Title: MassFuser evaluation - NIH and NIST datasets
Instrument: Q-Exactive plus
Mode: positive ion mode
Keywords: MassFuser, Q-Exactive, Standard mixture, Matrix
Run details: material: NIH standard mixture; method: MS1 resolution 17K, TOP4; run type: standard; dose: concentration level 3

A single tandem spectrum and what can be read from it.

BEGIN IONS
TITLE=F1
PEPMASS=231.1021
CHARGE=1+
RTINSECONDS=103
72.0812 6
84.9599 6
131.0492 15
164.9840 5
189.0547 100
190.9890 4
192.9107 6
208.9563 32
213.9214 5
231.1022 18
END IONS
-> The ion is C14H15O3+. Estimated probability 0.99.
Fragment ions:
- 231.1022 = C14H15O3+ (precursor)
- 189.0547 = C11H9O3+ (loss of C3H6)
- 131.0492 = C9H7O+ (loss of C5H8O2)
Chance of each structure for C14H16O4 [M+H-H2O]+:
- COc1ccc2ccc(=O)oc2c1CCC(C)O (in silico), p=0.07
- COc1ccc2ccc(=O)oc2c1CC(C)(C)O (in silico), p=0.05
- none of these, p=0.88
